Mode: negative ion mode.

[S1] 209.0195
[peak 41.9989 I=67 [CNO-] / peak 50.0040 I=308 [C3N-] / peak 52.0195 I=280 [C3H2N-] / peak 77.0142 I=223 [C4HN2-] / peak 79.0070 I=43 / peak 97.9871 I=40 [C3NO3-] / peak 105.0088 I=30 / peak 122.9960 I=999]
Result: Ion C8H5N2O5-; neutral C8H6N2O5, RDBE 7; structure open. Elutes at 0.5 min. Energy setting: 30.

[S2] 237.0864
[peak 41.9991 I=403 [CNO-] / peak 64.0187 I=27 / peak 65.9983 I=536 [C3NO-] / peak 89.0117 I=27 / peak 90.0194 I=23 / peak 91.0287 I=62 [C5H3N2-] / peak 94.0281 I=23 / peak 96.9583 I=35 / peak 112.0406 I=39 / peak 119.0250 I=999 / peak 122.9974 I=36 / peak 135.0175 I=22 / peak 148.0276 I=24 / peak 163.0536 I=25]
Result: Likely formula C11H14N2O4 ([M-H]-, ion C11H13N2O4-). Estimated probability 0.97. Elutes at 0.5 min. Energy setting: 30.

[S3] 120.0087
[peak 41.0037 I=627 / peak 50.0039 I=549 [C3N-] / peak 57.9755 I=64 / peak 64.0190 I=442 [C4H2N-] / peak 65.0041 I=999 [C4HO-] / peak 65.9984 I=443 [C3NO-] / peak 68.9996 I=50 / peak 92.0151 I=206 / peak 92.9958 I=707]
Result: Likely formula C6H3NO2 ([M-H]-, ion C6H2NO2-). Estimated probability 0.98. Elutes at 0.5 min. Energy setting: 30.
Structure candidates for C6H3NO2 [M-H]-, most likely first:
  0.10 4-oxopyran-2-carbonitrile, N#Cc1cc(=O)cco1
  0.05 furan-2-carbonyl cyanide, N#CC(=O)c1ccco1
  0.04 N#Cc1cccc(=O)o1 (in silico)
  0.04 N#CC1=CC(=O)CC1=O (in silico)
  0.77 none of these

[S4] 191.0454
[peak 41.9980 I=63 [CNO-] / peak 64.0198 I=168 [C4H2N-] / peak 89.0127 I=37 / peak 90.0201 I=20 / peak 91.0304 I=32 / peak 92.0133 I=24 / peak 106.0160 I=32 / peak 119.0245 I=999 / peak 148.0234 I=46]
Result: The ion is C9H7N2O3-. Likely class: Pyridines and derivatives. Estimated probability 1.00. Elutes at 0.5 min. Energy setting: 30.

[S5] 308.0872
[peak 41.9990 I=136 [CNO-] / peak 43.0193 I=32 / peak 45.0349 I=78 [C2H5O-] / peak 57.9930 I=30 / peak 64.0191 I=53 [C4H2N-] / peak 66.0347 I=200 [C4H4N-] / peak 68.9982 I=176 [C3HO2-] / peak 89.0231 I=33 / peak 90.0217 I=26 / peak 91.0296 I=32 / peak 92.0129 I=28 / peak 94.0291 I=33 / peak 99.0077 I=27 / peak 109.0166 I=999 / peak 110.0244 I=161 [C5H4NO2-] / peak 113.0240 I=176 [C5H5O3-] / peak 119.0251 I=977 / peak 135.0184 I=22 / peak 136.0042 I=123 / peak 138.0193 I=30 / peak 138.0556 I=187 [C7H8NO2-] / peak 148.0281 I=55 / peak 152.0347 I=107 [C7H6NO3-] / peak 153.0421 I=253 / peak 163.0140 I=53 / peak 163.0489 I=90 / peak 166.0501 I=42 [C8H8NO3-] / peak 191.0447 I=205 [C9H7N2O3-]]
Result: Likely formula C13H15N3O6 ([M-H]-, ion C13H14N3O6-). Estimated probability 0.91. Elutes at 0.5 min. Energy setting: 30.

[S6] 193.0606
[peak 45.0357 I=61 [C2H5O-] / peak 64.0216 I=97 / peak 65.9988 I=591 [C3NO-] / peak 68.0188 I=100 / peak 74.0068 I=156 / peak 91.0283 I=347 [C5H3N2-] / peak 92.0155 I=872 / peak 94.0312 I=999 [C5H4NO-] / peak 119.0241 I=264 / peak 120.0114 I=199 / peak 120.0336 I=266]
Result: Tentative composition C9H9N2O3-. Estimated probability 0.80. Elutes at 0.5 min. Energy setting: 30.

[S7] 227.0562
[peak 53.0026 I=267 [C3HO-] / peak 65.9989 I=410 / peak 79.0027 I=122 [CH3O4-] / peak 79.9904 I=102 / peak 80.0126 I=287 / peak 80.9982 I=186 [C4HO2-] / peak 81.0165 I=248 / peak 82.0067 I=436 / peak 96.0080 I=157 / peak 96.9914 I=271 [C4HO3-] / peak 99.9263 I=229 / peak 107.0021 I=439 / peak 108.0067 I=719 / peak 109.0156 I=239 [C2H5O5-] / peak 122.9977 I=280 / peak 124.0016 I=421 / peak 125.9951 I=844 / peak 126.0308 I=759 / peak 127.0061 I=233 / peak 137.0255 I=215 [C7H5O3-] / peak 151.9956 I=297 / peak 154.0279 I=926 / peak 155.0334 I=999 [C7H7O4-] / peak 170.0247 I=150 / peak 172.0422 I=135 / peak 181.0368 I=370 / peak 199.0256 I=323 [C8H7O6-] / peak 227.0572 I=259 [C10H11O6- (precursor)]]
Result: Likely formula C10H12O6 ([M-H]-, ion C10H11O6-). Estimated probability 0.95. Elutes at 0.5 min. Energy setting: 30.
Structure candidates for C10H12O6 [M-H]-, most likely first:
  0.10 CCOC(=O)C=C1OC(=O)C(O)=C1OCC
  0.09 CCOC(=O)c1cc(O)c(C(=O)OCC)o1 (in silico)
  0.81 none of these

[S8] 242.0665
[peak 41.0016 I=46 [C2HO-] / peak 41.9990 I=999 [CNO-] / peak 43.0192 I=97 [C2H3O-] / peak 45.0350 I=150 [C2H5O-] / peak 57.0345 I=34 / peak 65.0036 I=94 [C4HO-] / peak 65.9974 I=109 [C3NO-] / peak 68.9991 I=30 / peak 71.0138 I=38 / peak 71.0493 I=38 / peak 81.0317 I=32 / peak 92.0125 I=196 / peak 96.0097 I=88 [C4H2NO2-] / peak 111.0135 I=28 / peak 113.0198 I=43 / peak 120.0075 I=39 / peak 124.0065 I=40 / peak 138.0510 I=32 / peak 139.9972 I=117]
Result: The ion is C10H12NO6-. Estimated probability 0.99. Elutes at 0.5 min. Energy setting: 30.

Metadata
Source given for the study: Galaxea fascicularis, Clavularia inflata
Mass spectrometer: ABI Sciex 6600 TripleTOF
Material: whole coral holobiont
Treatment: control (27 °C)
Method: HILIC, negative mode
Time: 72 h
Run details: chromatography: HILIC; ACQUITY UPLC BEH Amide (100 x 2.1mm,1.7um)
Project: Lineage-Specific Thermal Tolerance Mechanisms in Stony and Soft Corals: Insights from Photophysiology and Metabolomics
